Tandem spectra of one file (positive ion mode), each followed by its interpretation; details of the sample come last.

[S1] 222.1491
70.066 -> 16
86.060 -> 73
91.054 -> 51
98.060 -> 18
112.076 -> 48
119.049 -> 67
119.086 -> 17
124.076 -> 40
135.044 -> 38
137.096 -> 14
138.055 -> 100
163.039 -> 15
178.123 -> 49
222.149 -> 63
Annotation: The ion is C13H20NO2+. Eluted at 620 s.
Fragment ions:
- m/z 70.066 C4H8N+ loss of C9H12O2
- m/z 86.060 C4H8NO+ loss of C9H12O
- m/z 91.054 C7H7+ loss of C6H13NO2
- m/z 98.060 C5H8NO+ loss of C8H12O
- m/z 112.076 C6H10NO+ loss of C7H10O
- m/z 119.049 C8H7O+ loss of C5H13NO
- m/z 119.086 C9H11+ loss of C4H9NO2
- m/z 124.076 C7H10NO+ loss of C6H10O
- m/z 135.044 C8H7O2+ loss of C5H13N
- m/z 137.096 C9H13O+ loss of C4H7NO
- m/z 138.055 C7H8NO2+ loss of C6H12
- m/z 178.123 C11H16NO+ loss of C2H4O
- m/z 222.149 C13H20NO2+ (precursor)

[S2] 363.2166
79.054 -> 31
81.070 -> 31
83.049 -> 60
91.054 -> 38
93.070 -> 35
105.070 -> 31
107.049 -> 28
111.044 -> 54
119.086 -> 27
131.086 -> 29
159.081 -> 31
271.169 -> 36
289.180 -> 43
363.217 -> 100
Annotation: Best ion formula, uncertain: C21H31O5+. Eluted at 621 s.
Fragment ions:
- m/z 79.054 C6H7+
- m/z 81.070 C6H9+
- m/z 83.049 C5H7O+
- m/z 91.054 C7H7+
- m/z 93.070 C7H9+
- m/z 105.070 C8H9+
- m/z 107.049 C7H7O+
- m/z 111.044 C6H7O2+
- m/z 119.086 C9H11+
- m/z 131.086 C10H11+
- m/z 159.081 C11H11O+
- m/z 271.169 C18H23O2+ loss of C3H8O3
- m/z 289.180 C18H25O3+ loss of C3H6O2
- m/z 363.217 C21H31O5+ (precursor)

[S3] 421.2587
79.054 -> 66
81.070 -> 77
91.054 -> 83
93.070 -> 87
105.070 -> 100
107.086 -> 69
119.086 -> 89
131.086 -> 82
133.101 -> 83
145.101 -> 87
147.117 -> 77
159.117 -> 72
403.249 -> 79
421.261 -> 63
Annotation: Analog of Bufalin (CC12CCC(O)CC1CCC1C2CCC2(C)C(c3ccc(=O)oc3)CCC12O); mass difference +34.0055, +H2O2. Formula C24H36O6, [M+H]+. Probably two hydroxyls across a double bond; the site is not known. The link is tentative. Eluted at 621 s.
Fragment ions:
- m/z 79.054 C6H7+
- m/z 81.070 C6H9+
- m/z 91.054 C7H7+
- m/z 93.070 C7H9+
- m/z 105.070 C8H9+
- m/z 107.086 C8H11+
- m/z 119.086 C9H11+
- m/z 131.086 C10H11+
- m/z 133.101 C10H13+
- m/z 145.101 C11H13+
- m/z 147.117 C11H15+
- m/z 159.117 C12H15+
- m/z 403.249 C24H35O5+ loss of H2O
- m/z 421.261 C24H37O6+ (precursor)

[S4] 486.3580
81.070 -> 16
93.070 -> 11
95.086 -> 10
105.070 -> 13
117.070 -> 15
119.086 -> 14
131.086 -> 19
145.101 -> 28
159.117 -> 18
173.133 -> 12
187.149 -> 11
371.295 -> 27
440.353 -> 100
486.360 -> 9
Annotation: The ion is C30H48NO4+. Eluted at 623 s.
Fragment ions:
- m/z 81.070 C6H9+
- m/z 93.070 C7H9+
- m/z 95.086 C7H11+
- m/z 105.070 C8H9+
- m/z 117.070 C9H9+
- m/z 119.086 C9H11+
- m/z 131.086 C10H11+
- m/z 145.101 C11H13+
- m/z 159.117 C12H15+
- m/z 173.133 C13H17+
- m/z 187.149 C14H19+
- m/z 371.295 C25H39O2+ loss of C5H9NO2
- m/z 440.353 C29H46NO2+ loss of CH2O2
- m/z 486.360 C30H48NO4+ (precursor)

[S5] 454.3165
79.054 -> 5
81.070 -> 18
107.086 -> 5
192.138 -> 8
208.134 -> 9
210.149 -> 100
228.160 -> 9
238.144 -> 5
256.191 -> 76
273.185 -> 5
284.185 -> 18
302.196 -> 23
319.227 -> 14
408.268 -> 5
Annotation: The ion is C25H44NO6+. Eluted at 627 s.
Fragment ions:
- m/z 79.054 C6H7+
- m/z 81.070 C6H9+
- m/z 107.086 C8H11+
- m/z 192.138 C12H18NO+
- m/z 208.134 C12H18NO2+
- m/z 210.149 C12H20NO2+
- m/z 228.160 C12H22NO3+
- m/z 238.144 C13H20NO3+
- m/z 256.191 C14H26NO3+ loss of C11H18O3
- m/z 284.185 C15H26NO4+ loss of C10H18O2
- m/z 302.196 C15H28NO5+ loss of C10H16O
- m/z 319.227 C20H31O3+ loss of C5H13NO3

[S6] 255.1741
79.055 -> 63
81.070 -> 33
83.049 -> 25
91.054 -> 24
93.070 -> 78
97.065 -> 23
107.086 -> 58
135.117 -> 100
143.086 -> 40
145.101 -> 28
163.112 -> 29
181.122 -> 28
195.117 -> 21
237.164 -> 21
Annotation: The ion is C18H23O+. Eluted at 628 s.
Fragment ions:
- m/z 79.055 C6H7+ loss of C12H16O
- m/z 81.070 C6H9+ loss of C12H14O
- m/z 83.049 C5H7O+ loss of C13H16
- m/z 91.054 C7H7+ loss of C11H16O
- m/z 93.070 C7H9+ loss of C11H14O
- m/z 97.065 C6H9O+ loss of C12H14
- m/z 107.086 C8H11+ loss of C10H12O
- m/z 135.117 C10H15+ loss of C8H8O
- m/z 143.086 C11H11+ loss of C7H12O
- m/z 145.101 C11H13+ loss of C7H10O
- m/z 163.112 C11H15O+ loss of C7H8
- m/z 195.117 C15H15+ loss of C3H8O
- m/z 237.164 C18H21+ loss of H2O

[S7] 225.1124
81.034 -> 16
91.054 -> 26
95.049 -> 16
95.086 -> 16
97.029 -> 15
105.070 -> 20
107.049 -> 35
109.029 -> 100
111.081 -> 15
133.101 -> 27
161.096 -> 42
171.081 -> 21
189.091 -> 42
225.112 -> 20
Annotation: The ion is C12H17O4+. Eluted at 629 s.
Fragment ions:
- m/z 81.034 C5H5O+ loss of C7H12O3
- m/z 91.054 C7H7+ loss of C5H10O4
- m/z 95.049 C6H7O+ loss of C6H10O3
- m/z 95.086 C7H11+ loss of C5H6O4
- m/z 97.029 C5H5O2+ loss of C7H12O2
- m/z 105.070 C8H9+ loss of C4H8O4
- m/z 107.049 C7H7O+ loss of C5H10O3
- m/z 109.029 C6H5O2+ loss of C6H12O2
- m/z 111.081 C7H11O+ loss of C5H6O3
- m/z 133.101 C10H13+ loss of C2H4O4
- m/z 161.096 C11H13O+ loss of CH2O2 + H2O
- m/z 171.081 C12H11O+ loss of 3 H2O
- m/z 189.091 C12H13O2+ loss of 2 H2O
- m/z 225.112 C12H17O4+ (precursor)

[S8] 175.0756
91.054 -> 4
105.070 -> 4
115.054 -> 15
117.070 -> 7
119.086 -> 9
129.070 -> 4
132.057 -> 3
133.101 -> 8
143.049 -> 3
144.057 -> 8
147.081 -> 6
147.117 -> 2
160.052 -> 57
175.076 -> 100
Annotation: The ion is C11H11O2+. Eluted at 629 s.
Fragment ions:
- m/z 91.054 C7H7+ loss of C4H4O2
- m/z 105.070 C8H9+ loss of C3H2O2
- m/z 115.054 C9H7+ loss of C2H4O2
- m/z 117.070 C9H9+ loss of C2H2O2
- m/z 119.086 C9H11+ loss of C2O2
- m/z 129.070 C10H9+ loss of CH2O2
- m/z 143.049 C10H7O+ loss of CH4O
- m/z 144.057 C10H8O+•
- m/z 147.081 C10H11O+ loss of CO
- m/z 160.052 C10H8O2+•
- m/z 175.076 C11H11O2+ (precursor)

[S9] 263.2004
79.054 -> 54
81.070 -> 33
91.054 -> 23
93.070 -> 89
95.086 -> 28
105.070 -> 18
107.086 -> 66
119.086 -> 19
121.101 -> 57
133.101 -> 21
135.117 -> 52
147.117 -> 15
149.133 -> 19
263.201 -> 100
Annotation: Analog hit: FA 18:3;O | [M+H-H2O]+ | delta -14.0157 | -CH2. Ion formula C17H27O2+. The link is tentative. Eluted at 629 s.
Fragment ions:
- m/z 79.054 C6H7+ loss of C11H20O2
- m/z 81.070 C6H9+ loss of C11H18O2
- m/z 91.054 C7H7+ loss of C10H20O2
- m/z 93.070 C7H9+ loss of C10H18O2
- m/z 95.086 C7H11+ loss of C10H16O2
- m/z 105.070 C8H9+ loss of C9H18O2
- m/z 107.086 C8H11+ loss of C9H16O2
- m/z 119.086 C9H11+ loss of C8H16O2
- m/z 121.101 C9H13+ loss of C8H14O2
- m/z 133.101 C10H13+ loss of C7H14O2
- m/z 135.117 C10H15+ loss of C7H12O2
- m/z 147.117 C11H15+ loss of C6H12O2
- m/z 149.133 C11H17+ loss of C6H10O2
- m/z 263.201 C17H27O2+ (precursor)

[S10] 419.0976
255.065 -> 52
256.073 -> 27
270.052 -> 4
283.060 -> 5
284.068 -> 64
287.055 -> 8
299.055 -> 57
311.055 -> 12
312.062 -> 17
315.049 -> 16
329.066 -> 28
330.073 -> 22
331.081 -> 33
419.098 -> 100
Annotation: The ion is C20H19O10+. Eluted at 630 s.
Fragment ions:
- m/z 255.065 C15H11O4+ loss of C5H8O6
- m/z 256.073 C15H12O4+•
- m/z 283.060 C16H11O5+ loss of C4H8O5
- m/z 284.068 C16H12O5+•
- m/z 287.055 C15H11O6+ loss of C5H8O4
- m/z 299.055 C16H11O6+ loss of C4H8O4
- m/z 311.055 C17H11O6+ loss of C3H8O4
- m/z 312.062 C17H12O6+•
- m/z 315.049 C16H11O7+ loss of C4H8O3
- m/z 329.066 C17H13O7+ loss of C3H6O3
- m/z 330.073 C17H14O7+•
- m/z 331.081 C17H15O7+ loss of C3H4O3
- m/z 419.098 C20H19O10+ (precursor)

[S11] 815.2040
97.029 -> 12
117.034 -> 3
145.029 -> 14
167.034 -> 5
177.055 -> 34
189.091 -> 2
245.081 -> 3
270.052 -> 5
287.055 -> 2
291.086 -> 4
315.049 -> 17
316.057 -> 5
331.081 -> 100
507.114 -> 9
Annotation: [M+H]+ of C38H38O20; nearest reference c1(OC)cc(-c2cc(=O)c3c(O)cc(OC4OC(C(=O)O)C(O)C(O)C4OC4OC(COC(=O)C=Cc5ccc(O)cc5)C(O)C(O)C4O)cc3o2)cc(OC)c1O, or a close isomer. Eluted at 633 s.
Fragment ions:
- m/z 177.055 C10H9O3+
- m/z 245.081 C14H13O4+
- m/z 291.086 C15H15O6+
- m/z 315.049 C16H11O7+
- m/z 331.081 C17H15O7+
- m/z 507.114 C23H23O13+

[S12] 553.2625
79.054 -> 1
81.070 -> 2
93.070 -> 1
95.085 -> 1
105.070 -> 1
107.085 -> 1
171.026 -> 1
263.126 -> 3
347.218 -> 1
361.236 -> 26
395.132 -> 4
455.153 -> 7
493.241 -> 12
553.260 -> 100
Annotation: The ion is C26H42NaO11+. Eluted at 636 s.
Fragment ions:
- m/z 81.070 C6H9+
- m/z 93.070 C7H9+
- m/z 171.026 C5H8NaO5+
- m/z 263.126 C13H20NaO4+
- m/z 361.236 C20H34NaO4+ loss of C6H8O7
- m/z 395.132 C17H24NaO9+ loss of C9H18O2
- m/z 455.153 C19H28NaO11+ loss of C7H14
- m/z 493.241 C24H38NaO9+ loss of C2H4O2
- m/z 553.260 C26H42NaO11+ (precursor)

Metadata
Study organism: Solanum lycopersicum
MS platform: Q Exactive
Material: soil
Extract: methanol-water (1:1)
Method: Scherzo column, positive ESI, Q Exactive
Data set: Tomato Endophyte Positive Mode
Accession: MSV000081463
